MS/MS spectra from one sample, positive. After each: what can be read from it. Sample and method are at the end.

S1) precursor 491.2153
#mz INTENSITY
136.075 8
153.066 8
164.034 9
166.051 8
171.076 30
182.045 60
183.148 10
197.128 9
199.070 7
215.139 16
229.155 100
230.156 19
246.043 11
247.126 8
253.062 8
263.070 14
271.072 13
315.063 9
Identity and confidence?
Likely formula C20H34N4O8S ([M+H]+, ion C20H35N4O8S+). Likely class: Polypeptides. Confidence 0.93. Observed at 1.9 min.
Peaks:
- 229.155: C11H21N2O3+
- 215.139: C10H19N2O3+
- 199.070: C8H11N2O4+
- 197.128: C10H17N2O2+
- 183.148: C10H19N2O+
- 182.045: C8H8NO4+
- 171.076: C7H11N2O3+
- 166.051: C8H8NO3+
- 164.034: C8H6NO3+
- 153.066: C7H9N2O2+
- 136.075: C8H10NO+

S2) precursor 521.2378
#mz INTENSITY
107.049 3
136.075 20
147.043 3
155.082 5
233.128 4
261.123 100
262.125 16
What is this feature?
Composition C28H33N4O6+; not identified further. Confidence 1.00. Observed at 1.9 min.
Peaks:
- 261.123: C14H17N2O3+
- 155.082: C7H11N2O2+
- 136.075: C8H10NO+

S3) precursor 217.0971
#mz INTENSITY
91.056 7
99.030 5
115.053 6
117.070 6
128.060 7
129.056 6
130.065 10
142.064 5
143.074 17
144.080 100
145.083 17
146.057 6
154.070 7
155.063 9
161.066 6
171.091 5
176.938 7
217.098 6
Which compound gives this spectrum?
Likely formula C12H12N2O2 ([M+H]+, ion C12H13N2O2+). Confidence 0.82. Observed at 1.9 min.
Peaks:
- 217.098: precursor
- 171.091: C11H11N2+ loss of CH2O2
- 144.080: C10H10N+ loss of C2H3NO2
- 142.064: C10H8N+ loss of C2H5NO2
- 130.065: C9H8N+ loss of C3H5NO2
- 117.070: C9H9+
- 115.053: C9H7+
- 91.056: C7H7+

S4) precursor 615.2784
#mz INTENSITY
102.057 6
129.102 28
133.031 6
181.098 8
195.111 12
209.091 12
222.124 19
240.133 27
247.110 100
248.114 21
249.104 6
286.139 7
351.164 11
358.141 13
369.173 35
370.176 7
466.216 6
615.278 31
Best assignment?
Likely formula C26H42N6O9S ([M+H]+, ion C26H43N6O9S+). Confidence 0.91. Observed at 2.0 min.
Peaks:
- 615.278: precursor
- 222.124: C11H16N3O2+
- 209.091: C10H13N2O3+
- 181.098: C9H13N2O2+
- 133.031: C5H9O2S+
- 129.102: C6H13N2O+
Ranked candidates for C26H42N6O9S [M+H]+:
- CSCCC(NC(=O)C1CCCN1C(=O)C(CCC(=O)O)NC(=O)C(CCCCN)NC(=O)C1CCC(=O)N1)C(=O)O (in silico) (21%)
- other (79%)

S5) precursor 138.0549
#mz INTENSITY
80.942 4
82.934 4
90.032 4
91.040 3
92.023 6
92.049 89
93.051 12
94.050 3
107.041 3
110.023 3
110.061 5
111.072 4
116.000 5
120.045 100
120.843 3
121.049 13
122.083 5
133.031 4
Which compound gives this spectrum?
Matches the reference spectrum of 2-Aminobenzoic acid. Formula C7H7NO2, ion [M+H]+, structure Nc1ccccc1C(=O)O. The isomer 2-Pyridylacetic acid (O=C(O)Cc1ccccn1) fits about as well. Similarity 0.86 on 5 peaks. Observed at 2.1 min.
Peaks:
- 120.045: C7H6NO+ loss of H2O
- 110.061: C6H8NO+ loss of CO
- 92.049: C6H6N+ loss of CH2O2

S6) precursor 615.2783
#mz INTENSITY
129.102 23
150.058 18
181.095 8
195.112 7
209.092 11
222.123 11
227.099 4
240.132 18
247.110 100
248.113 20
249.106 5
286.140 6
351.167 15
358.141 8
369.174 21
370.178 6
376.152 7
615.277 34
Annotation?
Likely formula C26H42N6O9S ([M+H]+, ion C26H43N6O9S+). Likely class: Polypeptides. Confidence 0.92. Observed at 2.1 min.
Peaks:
- 615.277: precursor
- 227.099: C5H15N4O6+
- 222.123: C11H16N3O2+
- 209.092: C10H13N2O3+
- 195.112: C10H15N2O2+
- 150.058: C5H12NO2S+
- 129.102: C6H13N2O+
Ranked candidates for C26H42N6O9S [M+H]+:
- CSCCC(NC(=O)C1CCCN1C(=O)C(CCC(=O)O)NC(=O)C(CCCCN)NC(=O)C1CCC(=O)N1)C(=O)O (in silico) (21%)
- other (79%)

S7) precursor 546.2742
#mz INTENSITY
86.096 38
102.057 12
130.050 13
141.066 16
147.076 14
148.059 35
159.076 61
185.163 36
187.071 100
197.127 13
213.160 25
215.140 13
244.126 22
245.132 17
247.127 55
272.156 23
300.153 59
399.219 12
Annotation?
Likely formula C23H39N5O10 ([M+H]+, ion C23H40N5O10+). Confidence 0.96. Observed at 2.2 min.
Peaks:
- 272.156: C7H22N5O6+
- 247.127: C10H19N2O5+
- 245.132: C19H17+
- 244.126: C5H18N5O6+
- 215.140: C10H19N2O3+
- 213.160: C11H21N2O2+
- 187.071: C7H11N2O4+
- 159.076: C6H11N2O3+
- 147.076: C5H11N2O3+
- 141.066: C6H9N2O2+
- 130.050: C5H8NO3+
- 102.057: C4H8NO2+
- 86.096: C5H12N+

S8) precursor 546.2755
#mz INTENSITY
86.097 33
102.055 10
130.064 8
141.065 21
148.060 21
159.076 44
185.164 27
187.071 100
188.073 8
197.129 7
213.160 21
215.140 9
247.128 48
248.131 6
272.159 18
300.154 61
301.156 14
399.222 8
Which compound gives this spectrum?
Likely formula C23H39N5O10 ([M+H]+, ion C23H40N5O10+). Confidence 0.99. Observed at 2.3 min.
Peaks:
- 247.128: C10H19N2O5+
- 215.140: C10H19N2O3+
- 213.160: C11H21N2O2+
- 197.129: C10H17N2O2+
- 187.071: C7H11N2O4+
- 185.164: C10H21N2O+
- 159.076: C6H11N2O3+
- 130.064: C9H8N+
- 102.055: C4H8NO2+
- 86.097: C5H12N+

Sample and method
Source given for the study: environmental samples
Instrument: maXis
Preparation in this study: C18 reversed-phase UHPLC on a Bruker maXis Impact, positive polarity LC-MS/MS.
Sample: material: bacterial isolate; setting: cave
Dataset: Cave Bacteria Metabolic Profiling
Keywords: Cave Bacteria
Repository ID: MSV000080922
